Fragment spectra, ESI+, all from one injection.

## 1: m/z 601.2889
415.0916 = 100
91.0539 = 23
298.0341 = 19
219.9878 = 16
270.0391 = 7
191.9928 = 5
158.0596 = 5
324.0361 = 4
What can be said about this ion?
No confident match or formula. It comes off at 12.4 min.

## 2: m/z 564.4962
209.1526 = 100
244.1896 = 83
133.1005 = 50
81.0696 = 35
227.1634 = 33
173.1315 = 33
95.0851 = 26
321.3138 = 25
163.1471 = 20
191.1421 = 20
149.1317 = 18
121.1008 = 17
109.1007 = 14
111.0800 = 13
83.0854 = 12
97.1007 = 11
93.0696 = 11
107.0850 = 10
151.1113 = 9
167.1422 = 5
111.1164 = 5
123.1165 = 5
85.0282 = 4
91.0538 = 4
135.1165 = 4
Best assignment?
Tentative composition C35H66NO4+. Confidence 0.82. It comes off at 12.4 min.
Fragment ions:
- 321.3138 C22H41O+
- 244.1896 C13H26NO3+
- 227.1634 C13H23O3+
- 209.1526 C13H21O2+
- 191.1421 C13H19O+
- 173.1315 C13H17+
- 167.1422 C11H19O+
- 163.1471 C12H19+
- 151.1113 C10H15O+
- 149.1317 C11H17+
- 135.1165 C10H15+
- 133.1005 C10H13+
- 123.1165 C9H15+
- 121.1008 C9H13+
- 111.1164 C8H15+
- 111.0800 C7H11O+
- 109.1007 C8H13+
- 107.0850 C8H11+
- 97.1007 C7H13+
- 95.0851 C7H11+
- 93.0696 C7H9+
- 91.0538 C7H7+
- 85.0282 C4H5O2+
- 83.0854 C6H11+
- 81.0696 C6H9+

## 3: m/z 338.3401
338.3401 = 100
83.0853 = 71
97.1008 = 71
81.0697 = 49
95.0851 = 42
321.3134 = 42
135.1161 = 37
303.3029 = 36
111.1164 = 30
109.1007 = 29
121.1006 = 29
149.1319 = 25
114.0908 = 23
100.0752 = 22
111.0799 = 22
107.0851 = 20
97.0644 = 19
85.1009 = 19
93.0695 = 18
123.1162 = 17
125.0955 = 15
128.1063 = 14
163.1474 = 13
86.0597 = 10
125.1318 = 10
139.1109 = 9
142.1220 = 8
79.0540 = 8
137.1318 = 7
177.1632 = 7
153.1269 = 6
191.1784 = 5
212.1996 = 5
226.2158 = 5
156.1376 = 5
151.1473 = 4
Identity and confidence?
The ion is C22H44NO+. May be an in-source fragment. Confidence 1.00. It comes off at 12.4 min.
Fragment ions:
- 338.3401 C22H44NO+ precursor
- 321.3134 C22H41O+
- 303.3029 C22H39+
- 226.2158 C14H28NO+
- 212.1996 C13H26NO+
- 177.1632 C13H21+
- 163.1474 C12H19+
- 156.1376 C9H18NO+
- 153.1269 C10H17O+
- 151.1473 C11H19+
- 149.1319 C11H17+
- 142.1220 C8H16NO+
- 139.1109 C9H15O+
- 137.1318 C10H17+
- 135.1161 C10H15+
- 128.1063 C7H14NO+
- 125.1318 C9H17+
- 125.0955 C8H13O+
- 123.1162 C9H15+
- 121.1006 C9H13+
- 114.0908 C6H12NO+
- 111.1164 C8H15+
- 111.0799 C7H11O+
- 109.1007 C8H13+
- 107.0851 C8H11+
- 100.0752 C5H10NO+
- 97.1008 C7H13+
- 97.0644 C6H9O+
- 95.0851 C7H11+
- 93.0695 C7H9+
- 86.0597 C4H8NO+
- 85.1009 C6H13+
- 83.0853 C6H11+
- 81.0697 C6H9+
- 79.0540 C6H7+

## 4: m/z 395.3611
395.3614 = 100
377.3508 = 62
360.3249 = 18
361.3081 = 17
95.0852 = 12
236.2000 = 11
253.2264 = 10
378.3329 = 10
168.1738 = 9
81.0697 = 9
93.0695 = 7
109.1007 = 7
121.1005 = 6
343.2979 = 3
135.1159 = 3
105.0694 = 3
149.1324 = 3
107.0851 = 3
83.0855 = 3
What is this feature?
The ion is C24H47N2O2+. Confidence 0.99. It comes off at 12.5 min.
Fragment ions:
- 395.3614 C24H47N2O2+ precursor
- 377.3508 C24H45N2O+
- 360.3249 C24H42NO+
- 253.2264 C15H29N2O+
- 236.2000 C15H26NO+
- 168.1738 C11H22N+
- 149.1324 C11H17+
- 135.1159 C10H15+
- 121.1005 C9H13+
- 109.1007 C8H13+
- 107.0851 C8H11+
- 105.0694 C8H9+
- 95.0852 C7H11+
- 93.0695 C7H9+
- 83.0855 C6H11+
- 81.0697 C6H9+

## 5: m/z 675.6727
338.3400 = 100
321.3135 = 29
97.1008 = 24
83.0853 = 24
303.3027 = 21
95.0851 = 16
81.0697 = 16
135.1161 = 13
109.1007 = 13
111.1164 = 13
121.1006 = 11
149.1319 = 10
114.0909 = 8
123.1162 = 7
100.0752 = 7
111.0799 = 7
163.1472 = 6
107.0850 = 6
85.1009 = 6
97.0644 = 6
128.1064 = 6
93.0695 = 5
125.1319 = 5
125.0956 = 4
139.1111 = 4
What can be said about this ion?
The ion is C44H87N2O2+. Confidence 0.99. It comes off at 12.5 min.
Fragment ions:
- 338.3400 C22H44NO+
- 321.3135 C22H41O+
- 303.3027 C22H39+
- 163.1472 C12H19+
- 149.1319 C11H17+
- 139.1111 C9H15O+
- 135.1161 C10H15+
- 128.1064 C7H14NO+
- 125.1319 C9H17+
- 125.0956 C8H13O+
- 123.1162 C9H15+
- 121.1006 C9H13+
- 114.0909 C6H12NO+
- 111.1164 C8H15+
- 111.0799 C7H11O+
- 109.1007 C8H13+
- 107.0850 C8H11+
- 100.0752 C5H10NO+
- 97.1008 C7H13+
- 97.0644 C6H9O+
- 95.0851 C7H11+
- 93.0695 C7H9+
- 85.1009 C6H13+
- 83.0853 C6H11+
- 81.0697 C6H9+

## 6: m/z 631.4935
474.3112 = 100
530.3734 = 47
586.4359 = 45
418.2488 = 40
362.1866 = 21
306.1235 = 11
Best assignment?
Unknown. It comes off at 12.8 min.

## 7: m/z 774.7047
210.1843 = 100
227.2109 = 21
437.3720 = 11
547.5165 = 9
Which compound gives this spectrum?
No annotation. It comes off at 12.8 min.

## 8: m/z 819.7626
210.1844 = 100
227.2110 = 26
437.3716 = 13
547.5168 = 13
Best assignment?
No confident match or formula. It comes off at 12.8 min.

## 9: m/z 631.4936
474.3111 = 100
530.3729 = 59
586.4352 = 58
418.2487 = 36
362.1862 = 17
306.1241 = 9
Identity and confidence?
Unknown. It comes off at 12.8 min.

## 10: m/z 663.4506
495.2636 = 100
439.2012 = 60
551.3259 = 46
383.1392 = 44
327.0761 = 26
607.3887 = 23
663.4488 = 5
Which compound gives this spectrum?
The ion is C42H64O4P+. Confidence 0.99. It comes off at 13.0 min.
Fragment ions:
- 663.4488 C42H64O4P+ precursor
- 607.3887 C38H56O4P+
- 551.3259 C34H48O4P+
- 495.2636 C30H40O4P+
- 439.2012 C26H32O4P+
- 383.1392 C22H24O4P+
- 327.0761 C18H16O4P+

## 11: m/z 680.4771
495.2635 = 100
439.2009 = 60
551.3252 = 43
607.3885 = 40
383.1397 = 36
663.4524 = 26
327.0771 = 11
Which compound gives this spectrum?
[M+NH4]+ of C42H63O4P: Tris(2,4-di-tert-butylphenyl)phosphate, CC(C)(C)c1ccc(OP(=O)(Oc2ccc(C(C)(C)C)cc2C(C)(C)C)Oc2ccc(C(C)(C)C)cc2C(C)(C)C)c(C(C)(C)C)c1, or an isomer much like it. Confidence 0.92. It comes off at 13.0 min.
Fragment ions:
- 663.4524 C42H64O4P+
- 607.3885 C38H56O4P+
- 551.3252 C34H48O4P+
- 495.2635 C30H40O4P+
- 439.2009 C26H32O4P+
- 383.1397 C22H24O4P+
- 327.0771 C18H16O4P+
Candidates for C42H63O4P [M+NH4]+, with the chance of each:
- Tris(2,4-di-tert-butylphenyl)phosphate, CC(C)(C)c1ccc(OP(=O)(Oc2ccc(C(C)(C)C)cc2C(C)(C)C)Oc2ccc(C(C)(C)C)cc2C(C)(C)C)c(C(C)(C)C)c1 (0.42)
- something else (0.58)

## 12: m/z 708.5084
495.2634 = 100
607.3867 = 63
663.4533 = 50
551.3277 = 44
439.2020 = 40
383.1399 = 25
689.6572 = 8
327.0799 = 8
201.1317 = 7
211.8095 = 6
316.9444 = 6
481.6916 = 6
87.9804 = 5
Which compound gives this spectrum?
No annotation. It comes off at 13.1 min.

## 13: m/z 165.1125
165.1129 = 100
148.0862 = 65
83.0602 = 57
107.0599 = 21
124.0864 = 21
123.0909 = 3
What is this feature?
The ion is C8H13N4+. Confidence 1.00. It comes off at 13.1 min.
Fragment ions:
- 165.1129 C8H13N4+ precursor
- 148.0862 C8H10N3+
- 124.0864 C6H10N3+
- 123.0909 C7H11N2+
- 107.0599 C6H7N2+
- 83.0602 C4H7N2+

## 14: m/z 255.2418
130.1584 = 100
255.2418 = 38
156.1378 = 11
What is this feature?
Likely formula C15H30N2O ([M+H]+, ion C15H31N2O+). Class: Organic carbonic acids and derivatives. Confidence 0.99. It comes off at 13.1 min.
Fragment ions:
- 255.2418 C15H31N2O+ precursor
- 156.1378 C9H18NO+
- 130.1584 C8H20N+
Candidates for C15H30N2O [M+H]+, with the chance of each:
- 1,1-dibutyl-3-cyclohexylurea, CCCCN(CCCC)C(=O)NC1CCCCC1 (0.17)
- 3-cyclohexyl-1,1-bis(2-methylpropyl)urea, CC(C)CN(CC(C)C)C(=O)NC1CCCCC1 (0.17)
- something else (0.66)

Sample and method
Source given for the study: environmental samples
Instrument: Q Exactive
Study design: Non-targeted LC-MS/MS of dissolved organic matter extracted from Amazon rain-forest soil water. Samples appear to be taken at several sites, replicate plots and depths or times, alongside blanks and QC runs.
Run details: material: soil dissolved organic matter; extract: solid phase extraction (PPL), methanol; method: C18 reverse phase, positive mode, Q Exactive
Title: Soil DOM
MassIVE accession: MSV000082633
